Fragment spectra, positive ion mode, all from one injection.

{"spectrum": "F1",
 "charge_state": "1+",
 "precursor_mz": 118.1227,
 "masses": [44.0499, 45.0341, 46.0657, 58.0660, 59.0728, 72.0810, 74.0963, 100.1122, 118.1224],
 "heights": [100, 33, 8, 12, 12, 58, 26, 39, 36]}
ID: Neutral formula C6H15NO ([M+H]+); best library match N,N-Diethylethanolamine, SMILES CCN(CC)CCO. Belongs to Organic nitrogen compounds / Organonitrogen compounds.
Peaks: 44.0499: C2H6N+ (loss of C4H10O); 45.0341: C2H5O+ (loss of C4H11N); 46.0657: C2H8N+ (loss of C4H8O); 58.0660: C3H8N+ (loss of C3H8O); 72.0810: C4H10N+ (loss of C2H6O); 74.0963: C4H12N+ (loss of C2H4O); 100.1122: C6H14N+ (loss of H2O); 118.1224: C6H16NO+ precursor

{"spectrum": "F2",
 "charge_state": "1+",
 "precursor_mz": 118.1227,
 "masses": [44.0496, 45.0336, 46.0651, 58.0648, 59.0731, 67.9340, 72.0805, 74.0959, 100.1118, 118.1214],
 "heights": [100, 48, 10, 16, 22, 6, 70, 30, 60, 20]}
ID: N,N-Diethylethanolamine, C6H15NO, [M+H]+, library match (level 2). SMILES CCN(CC)CCO. Belongs to Organonitrogen compounds.
Peaks: 44.0496: C2H6N+ (loss of C4H10O); 45.0336: C2H5O+ (loss of C4H11N); 46.0651: C2H8N+ (loss of C4H8O); 58.0648: C3H8N+ (loss of C3H8O); 72.0805: C4H10N+ (loss of C2H6O); 74.0959: C4H12N+ (loss of C2H4O); 100.1118: C6H14N+ (loss of H2O); 118.1214: C6H16NO+ precursor

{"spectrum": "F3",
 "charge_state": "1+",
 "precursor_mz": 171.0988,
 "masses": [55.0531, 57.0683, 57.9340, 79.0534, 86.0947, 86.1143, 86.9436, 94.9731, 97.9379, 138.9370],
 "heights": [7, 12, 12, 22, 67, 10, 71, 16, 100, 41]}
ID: No annotation.

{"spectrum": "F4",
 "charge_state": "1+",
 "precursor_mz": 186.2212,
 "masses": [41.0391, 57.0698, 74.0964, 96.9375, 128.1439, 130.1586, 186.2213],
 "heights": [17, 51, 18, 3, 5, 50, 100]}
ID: Composition C12H28N+; not identified further. Class: Organonitrogen compounds. (p = 1.00).
Peaks: 41.0391: C3H5+ (loss of C9H23N); 57.0698: C4H9+ (loss of C8H19N); 74.0964: C4H12N+ (loss of C8H16); 128.1439: C8H18N+ (loss of C4H10); 130.1586: C8H20N+ (loss of C4H8); 186.2213: C12H28N+ precursor

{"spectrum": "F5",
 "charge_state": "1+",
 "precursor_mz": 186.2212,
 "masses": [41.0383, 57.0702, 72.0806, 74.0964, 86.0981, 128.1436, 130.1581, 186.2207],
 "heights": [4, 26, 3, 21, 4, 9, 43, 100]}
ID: C12H27N, seen as [M+H]+. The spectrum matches Tributylamine, C(C)CCN(CCCC)CCCC (MSI level 2).
Peaks: 57.0702: C4H9+ (piece *CCCC); 72.0806: C4H10N+ (loss of C8H18); 74.0964: C4H12N+ (loss of C8H16); 128.1436: C8H18N+ (piece *N(CCCC)CCCC); 130.1581: C8H20N+ (piece *N(CCCC)CCCC); 186.2207: C12H28N+ precursor

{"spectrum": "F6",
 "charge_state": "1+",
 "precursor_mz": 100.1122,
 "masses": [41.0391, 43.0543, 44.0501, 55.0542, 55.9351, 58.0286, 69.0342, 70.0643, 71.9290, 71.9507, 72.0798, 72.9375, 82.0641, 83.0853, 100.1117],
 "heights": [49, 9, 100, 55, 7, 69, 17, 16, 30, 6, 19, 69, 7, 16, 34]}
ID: Ion C6H14N+, likely [M+H]+ of C6H13N; structure open. (p = 0.96).
Ranked candidates for C6H13N [M+H]+: CC1CCCCN1 0.13; Cyclohexylamine, NC1CCCCC1 0.06; 2,5-dimethylpyrrolidine, CC1CCC(C)N1 0.03; other 0.78
Peaks: 41.0391: C3H5+ (loss of C3H9N); 43.0543: C3H7+ (loss of C3H7N); 44.0501: C2H6N+ (loss of C4H8); 55.0542: C4H7+ (loss of C2H7N); 70.0643: C4H8N+ (loss of C2H6); 72.0798: C4H10N+ (loss of C2H4); 83.0853: C6H11+ (loss of NH3); 100.1117: C6H14N+ precursor

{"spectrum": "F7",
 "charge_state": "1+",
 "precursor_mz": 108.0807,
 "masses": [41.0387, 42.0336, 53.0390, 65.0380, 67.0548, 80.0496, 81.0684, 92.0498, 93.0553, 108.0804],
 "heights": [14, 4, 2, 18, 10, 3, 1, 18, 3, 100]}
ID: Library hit: 2,6-Dimethylpyridine; C7H9N; [M+H]+; Cc1cccc(C)n1. Class: Organoheterocyclic compounds / Pyridines and derivatives.
Peaks: 41.0387: C3H5+ (loss of C4H5N); 42.0336: C2H4N+ (loss of C5H6); 65.0380: C5H5+ (loss of C2H5N); 67.0548: C5H7+ (loss of C2H3N); 80.0496: C5H6N+ (loss of C2H4); 92.0498: C6H6N+ (loss of CH4); 108.0804: C7H10N+ precursor

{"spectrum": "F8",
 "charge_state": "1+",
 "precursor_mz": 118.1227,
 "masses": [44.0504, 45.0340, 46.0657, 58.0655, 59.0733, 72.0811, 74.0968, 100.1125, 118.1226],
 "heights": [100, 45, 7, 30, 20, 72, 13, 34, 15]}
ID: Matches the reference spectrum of N,N-Diethylethanolamine. Formula C6H15NO, ion [M+H]+, structure CCN(CC)CCO. Class: Organic nitrogen compounds > Organonitrogen compounds.
Peaks: 45.0340: C2H5O+ (loss of C4H11N); 46.0657: C2H8N+ (loss of C4H8O); 58.0655: C3H8N+ (loss of C3H8O); 72.0811: C4H10N+ (loss of C2H6O); 74.0968: C4H12N+ (loss of C2H4O); 100.1125: C6H14N+ (loss of H2O); 118.1226: C6H16NO+ precursor

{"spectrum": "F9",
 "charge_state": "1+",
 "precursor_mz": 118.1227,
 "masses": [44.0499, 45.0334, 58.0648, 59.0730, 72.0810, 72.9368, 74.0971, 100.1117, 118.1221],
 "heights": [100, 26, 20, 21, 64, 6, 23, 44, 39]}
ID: Putatively N,N-Diethylethanolamine (C6H15NO, [M+H]+): CCN(CC)CCO. Class: Organic nitrogen compounds > Organonitrogen compounds.
Peaks: 44.0499: C2H6N+ (loss of C4H10O); 45.0334: C2H5O+ (loss of C4H11N); 58.0648: C3H8N+ (loss of C3H8O); 72.0810: C4H10N+ (loss of C2H6O); 74.0971: C4H12N+ (loss of C2H4O); 100.1117: C6H14N+ (loss of H2O); 118.1221: C6H16NO+ precursor

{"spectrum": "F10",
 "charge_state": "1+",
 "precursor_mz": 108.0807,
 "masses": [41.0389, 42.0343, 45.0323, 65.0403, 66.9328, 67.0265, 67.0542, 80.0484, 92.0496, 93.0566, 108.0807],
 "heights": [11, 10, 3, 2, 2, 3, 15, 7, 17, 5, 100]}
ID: Level 3: C7H9N | [M+H]+ | 2,6-Dimethylpyridine or isomer | Cc1cccc(C)n1. (Pyridines and derivatives).
Peaks: 41.0389: C3H5+ (loss of C4H5N); 42.0343: C2H4N+ (loss of C5H6); 67.0542: C5H7+ (loss of C2H3N); 80.0484: C5H6N+ (loss of C2H4); 92.0496: C6H6N+ (loss of CH4); 93.0566: C6H7N+•; 108.0807: C7H10N+ precursor

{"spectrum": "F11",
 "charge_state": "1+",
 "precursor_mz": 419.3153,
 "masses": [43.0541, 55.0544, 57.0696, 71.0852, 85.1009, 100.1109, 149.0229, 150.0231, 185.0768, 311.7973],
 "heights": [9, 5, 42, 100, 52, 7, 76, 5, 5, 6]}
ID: Neutral formula C26H42O4 ([M+H]+); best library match Bis(3,5,5-trimethylhexyl) phthalate, SMILES CC(CCOC(=O)c1ccccc1C(=O)OCCC(C)CC(C)(C)C)CC(C)(C)C. Regioisomers cannot be ruled out by MS2.
Peaks: 43.0541: C3H7+; 57.0696: C4H9+; 71.0852: C5H11+; 85.1009: C6H13+; 149.0229: C8H5O3+

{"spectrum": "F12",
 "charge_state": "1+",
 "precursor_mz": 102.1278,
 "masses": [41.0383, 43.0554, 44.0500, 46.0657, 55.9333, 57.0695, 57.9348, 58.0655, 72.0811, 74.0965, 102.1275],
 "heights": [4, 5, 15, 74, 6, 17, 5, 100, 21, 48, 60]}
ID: Composition C6H16N+; not identified further. Class: Organonitrogen compounds. (p = 1.00).
Peaks: 41.0383: C3H5+ (loss of C3H11N); 44.0500: C2H6N+ (loss of C4H10); 46.0657: C2H8N+ (loss of C4H8); 57.0695: C4H9+ (loss of C2H7N); 58.0655: C3H8N+ (loss of C3H8); 72.0811: C4H10N+ (loss of C2H6); 74.0965: C4H12N+ (loss of C2H4); 102.1275: C6H16N+ precursor

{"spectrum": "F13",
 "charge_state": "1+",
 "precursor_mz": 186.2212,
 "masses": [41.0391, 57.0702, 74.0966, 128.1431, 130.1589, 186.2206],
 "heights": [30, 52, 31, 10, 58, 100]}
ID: [M+H]+ of Tributylamine (C12H27N); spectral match. C(C)CCN(CCCC)CCCC.
Peaks: 57.0702: C4H9+ (piece *CCCC); 74.0966: C4H12N+ (loss of C8H16); 128.1431: C8H18N+ (piece *N(CCCC)CCCC); 130.1589: C8H20N+ (piece *N(CCCC)CCCC); 186.2206: C12H28N+ precursor

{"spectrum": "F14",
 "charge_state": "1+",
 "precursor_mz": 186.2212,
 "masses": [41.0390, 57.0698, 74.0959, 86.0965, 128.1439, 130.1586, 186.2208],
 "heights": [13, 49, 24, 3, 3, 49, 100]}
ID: C12H27N, seen as [M+H]+. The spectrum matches Tributylamine, CCCCN(CCCC)CCCC (MSI level 2).
Peaks: 57.0698: C4H9+ (piece *CCCC); 74.0959: C4H12N+ (loss of C8H16); 86.0965: C5H12N+ (loss of C7H16); 128.1439: C8H18N+ (piece *N(CCCC)CCCC); 130.1586: C8H20N+ (piece *N(CCCC)CCCC); 186.2208: C12H28N+ precursor

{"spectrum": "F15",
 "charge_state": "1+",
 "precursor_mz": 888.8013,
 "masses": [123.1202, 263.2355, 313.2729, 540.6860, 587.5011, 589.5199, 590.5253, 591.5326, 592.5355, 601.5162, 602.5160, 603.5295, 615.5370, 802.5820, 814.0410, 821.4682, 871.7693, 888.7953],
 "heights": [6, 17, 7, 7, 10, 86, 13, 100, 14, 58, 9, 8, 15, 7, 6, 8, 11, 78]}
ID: triacylglycerol; TG 53:3; C56H102O6; [M+NH4]+.
Peaks: 263.2355: C18H31O+; 313.2729: C19H37O3+; 587.5011: C38H67O4+; 589.5199: C38H69O4+; 591.5326: C38H71O4+; 601.5162: C39H69O4+; 871.7693: C56H103O6+ (loss of NH3); 888.7953: C56H106NO6+ precursor

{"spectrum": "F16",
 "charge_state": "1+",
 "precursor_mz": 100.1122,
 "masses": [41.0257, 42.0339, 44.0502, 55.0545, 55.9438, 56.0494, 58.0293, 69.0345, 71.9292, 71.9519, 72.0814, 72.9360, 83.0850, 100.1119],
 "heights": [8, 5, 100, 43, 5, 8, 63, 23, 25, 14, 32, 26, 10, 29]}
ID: Ion C6H14N+, likely [M+H]+ of C6H13N; structure open. (p = 0.96).
Ranked candidates for C6H13N [M+H]+: CC1CCCCN1 0.13; Cyclohexylamine, NC1CCCCC1 0.06; 2,5-dimethylpyrrolidine, CC1CCC(C)N1 0.03; other 0.78
Peaks: 42.0339: C2H4N+ (loss of C4H10); 44.0502: C2H6N+ (loss of C4H8); 55.0545: C4H7+ (loss of C2H7N); 56.0494: C3H6N+ (loss of C3H8); 72.0814: C4H10N+ (loss of C2H4); 83.0850: C6H11+ (loss of NH3); 100.1119: C6H14N+ precursor

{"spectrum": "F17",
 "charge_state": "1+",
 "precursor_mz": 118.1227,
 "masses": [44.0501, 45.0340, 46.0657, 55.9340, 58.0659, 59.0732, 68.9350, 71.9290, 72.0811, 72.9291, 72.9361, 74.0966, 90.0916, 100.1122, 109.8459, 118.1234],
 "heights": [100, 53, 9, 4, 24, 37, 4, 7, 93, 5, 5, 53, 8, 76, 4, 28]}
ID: N,N-Diethylethanolamine, C6H15NO, [M+H]+, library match (level 2). SMILES CCN(CC)CCO. Compound class: Organic nitrogen compounds / Organonitrogen compounds.
Peaks: 44.0501: C2H6N+ (loss of C4H10O); 45.0340: C2H5O+ (loss of C4H11N); 46.0657: C2H8N+ (loss of C4H8O); 58.0659: C3H8N+ (loss of C3H8O); 72.0811: C4H10N+ (loss of C2H6O); 74.0966: C4H12N+ (loss of C2H4O); 100.1122: C6H14N+ (loss of H2O); 118.1234: C6H16NO+ precursor

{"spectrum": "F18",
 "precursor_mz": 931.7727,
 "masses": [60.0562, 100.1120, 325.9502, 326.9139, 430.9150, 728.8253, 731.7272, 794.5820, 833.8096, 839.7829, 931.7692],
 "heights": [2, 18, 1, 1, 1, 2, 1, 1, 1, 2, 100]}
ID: No annotation.

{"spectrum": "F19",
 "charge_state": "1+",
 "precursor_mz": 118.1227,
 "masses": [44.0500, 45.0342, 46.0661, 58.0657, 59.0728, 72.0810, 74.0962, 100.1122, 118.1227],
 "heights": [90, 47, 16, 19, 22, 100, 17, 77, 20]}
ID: C6H15NO, seen as [M+H]+. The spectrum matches N,N-Diethylethanolamine, CCN(CC)CCO (MSI level 2). Belongs to Organic nitrogen compounds > Organonitrogen compounds.
Peaks: 44.0500: C2H6N+ (loss of C4H10O); 45.0342: C2H5O+ (loss of C4H11N); 58.0657: C3H8N+ (loss of C3H8O); 72.0810: C4H10N+ (loss of C2H6O); 74.0962: C4H12N+ (loss of C2H4O); 100.1122: C6H14N+ (loss of H2O); 118.1227: C6H16NO+ precursor

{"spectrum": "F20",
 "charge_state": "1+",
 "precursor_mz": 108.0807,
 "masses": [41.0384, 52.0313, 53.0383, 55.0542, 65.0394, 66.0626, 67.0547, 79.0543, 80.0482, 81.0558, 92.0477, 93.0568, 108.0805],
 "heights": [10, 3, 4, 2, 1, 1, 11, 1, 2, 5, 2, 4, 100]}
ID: Composition C7H10N+; not identified further. Class: Pyridines and derivatives. (p = 1.00).
Peaks: 41.0384: C3H5+ (loss of C4H5N); 53.0383: C4H5+ (loss of C3H5N); 55.0542: C4H7+ (loss of C3H3N); 65.0394: C5H5+ (loss of C2H5N); 67.0547: C5H7+ (loss of C2H3N); 79.0543: C6H7+ (loss of CH3N); 93.0568: C6H7N+•; 108.0805: C7H10N+ precursor

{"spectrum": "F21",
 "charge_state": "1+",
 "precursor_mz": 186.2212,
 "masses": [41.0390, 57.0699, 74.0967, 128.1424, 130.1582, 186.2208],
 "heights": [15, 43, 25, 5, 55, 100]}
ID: Putatively Tributylamine (C12H27N, [M+H]+): CCCCN(CCCC)CCCC.
Peaks: 57.0699: C4H9+ (piece *CCCC); 74.0967: C4H12N+ (loss of C8H16); 128.1424: C8H18N+ (piece *N(CCCC)CCCC); 130.1582: C8H20N+ (piece *N(CCCC)CCCC); 186.2208: C12H28N+ precursor

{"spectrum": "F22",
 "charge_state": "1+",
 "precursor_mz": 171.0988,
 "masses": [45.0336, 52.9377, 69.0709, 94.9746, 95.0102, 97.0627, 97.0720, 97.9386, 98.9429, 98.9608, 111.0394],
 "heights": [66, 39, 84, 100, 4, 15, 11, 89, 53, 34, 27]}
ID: No annotation.

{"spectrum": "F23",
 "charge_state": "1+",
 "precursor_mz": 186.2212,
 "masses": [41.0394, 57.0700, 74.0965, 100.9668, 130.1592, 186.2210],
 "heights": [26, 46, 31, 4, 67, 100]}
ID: Composition C12H28N+; not identified further. Class: Organonitrogen compounds. (p = 1.00).
Peaks: 41.0394: C3H5+ (loss of C9H23N); 57.0700: C4H9+ (loss of C8H19N); 74.0965: C4H12N+ (loss of C8H16); 130.1592: C8H20N+ (loss of C4H8); 186.2210: C12H28N+ precursor

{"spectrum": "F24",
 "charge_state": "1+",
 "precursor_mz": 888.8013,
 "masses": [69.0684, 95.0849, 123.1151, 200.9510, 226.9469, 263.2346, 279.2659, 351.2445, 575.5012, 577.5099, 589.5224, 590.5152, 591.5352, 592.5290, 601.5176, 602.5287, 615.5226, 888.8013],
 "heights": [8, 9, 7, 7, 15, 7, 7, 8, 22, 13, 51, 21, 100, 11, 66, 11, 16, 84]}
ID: Composition C56H106NO6+; not identified further. Class: Glycerolipids. (p = 1.00).
Peaks: 95.0849: C7H11+; 575.5012: C37H67O4+; 590.5152: C37H68NO4+; 591.5352: C38H71O4+; 592.5290: C37H70NO4+; 601.5176: C39H69O4+; 615.5226: C39H69NO4+•; 888.8013: C56H106NO6+ precursor

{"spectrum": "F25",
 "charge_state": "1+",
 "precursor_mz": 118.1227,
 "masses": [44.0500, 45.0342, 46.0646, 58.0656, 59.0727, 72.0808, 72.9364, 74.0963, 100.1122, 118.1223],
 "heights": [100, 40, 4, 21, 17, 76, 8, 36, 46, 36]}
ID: Level 2: N,N-Diethylethanolamine | C6H15NO | [M+H]+ | CCN(CC)CCO. Class: Organic nitrogen compounds / Organonitrogen compounds.
Peaks: 44.0500: C2H6N+ (loss of C4H10O); 45.0342: C2H5O+ (loss of C4H11N); 46.0646: C2H8N+ (loss of C4H8O); 58.0656: C3H8N+ (loss of C3H8O); 72.0808: C4H10N+ (loss of C2H6O); 74.0963: C4H12N+ (loss of C2H4O); 100.1122: C6H14N+ (loss of H2O); 118.1223: C6H16NO+ precursor

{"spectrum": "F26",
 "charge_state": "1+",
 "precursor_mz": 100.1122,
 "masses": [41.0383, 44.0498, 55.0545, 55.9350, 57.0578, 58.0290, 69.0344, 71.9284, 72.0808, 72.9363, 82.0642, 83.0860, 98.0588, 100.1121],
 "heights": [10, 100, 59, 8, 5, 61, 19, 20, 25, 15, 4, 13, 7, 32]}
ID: Ion C6H14N+, likely [M+H]+ of C6H13N; structure open. (p = 0.97).
Ranked candidates for C6H13N [M+H]+: CC1CCCCN1 0.13; Cyclohexylamine, NC1CCCCC1 0.06; 2,5-dimethylpyrrolidine, CC1CCC(C)N1 0.03; other 0.78
Peaks: 41.0383: C3H5+ (loss of C3H9N); 44.0498: C2H6N+ (loss of C4H8); 55.0545: C4H7+ (loss of C2H7N); 72.0808: C4H10N+ (loss of C2H4); 83.0860: C6H11+ (loss of NH3); 100.1121: C6H14N+ precursor

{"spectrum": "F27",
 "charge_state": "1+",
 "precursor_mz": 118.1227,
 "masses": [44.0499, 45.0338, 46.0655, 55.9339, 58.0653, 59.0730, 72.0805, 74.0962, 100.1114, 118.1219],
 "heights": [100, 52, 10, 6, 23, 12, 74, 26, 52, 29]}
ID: Neutral formula C6H15NO ([M+H]+); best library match N,N-Diethylethanolamine, SMILES CCN(CC)CCO. (Organonitrogen compounds).
Peaks: 44.0499: C2H6N+ (loss of C4H10O); 45.0338: C2H5O+ (loss of C4H11N); 46.0655: C2H8N+ (loss of C4H8O); 58.0653: C3H8N+ (loss of C3H8O); 72.0805: C4H10N+ (loss of C2H6O); 74.0962: C4H12N+ (loss of C2H4O); 100.1114: C6H14N+ (loss of H2O); 118.1219: C6H16NO+ precursor

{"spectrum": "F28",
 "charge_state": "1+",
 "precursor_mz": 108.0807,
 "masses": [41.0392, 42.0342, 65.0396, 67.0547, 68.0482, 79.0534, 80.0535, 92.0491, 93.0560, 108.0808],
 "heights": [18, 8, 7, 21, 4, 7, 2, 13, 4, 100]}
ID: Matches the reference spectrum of 2,6-Dimethylpyridine. Formula C7H9N, ion [M+H]+, structure Cc1cccc(C)n1. Class: Organoheterocyclic compounds / Pyridines and derivatives.
Peaks: 41.0392: C3H5+ (loss of C4H5N); 42.0342: C2H4N+ (loss of C5H6); 67.0547: C5H7+ (loss of C2H3N); 79.0534: C6H7+ (loss of CH3N); 92.0491: C6H6N+ (loss of CH4); 108.0808: C7H10N+ precursor

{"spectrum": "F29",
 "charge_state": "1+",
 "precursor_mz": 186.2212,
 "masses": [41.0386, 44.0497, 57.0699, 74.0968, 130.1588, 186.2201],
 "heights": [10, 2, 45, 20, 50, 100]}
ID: [M+H]+, C12H27N, CCCCN(CCCC)CCCC, Tributylamine [level 2].
Peaks: 57.0699: C4H9+ (piece *CCCC); 74.0968: C4H12N+ (loss of C8H16); 130.1588: C8H20N+ (piece *N(CCCC)CCCC); 186.2201: C12H28N+ precursor

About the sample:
Species: Homo sapiens
Instrument: 6545 Q-TOF LC/MS
Data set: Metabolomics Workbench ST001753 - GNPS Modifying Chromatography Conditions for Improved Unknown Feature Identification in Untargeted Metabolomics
Tags: GNPS
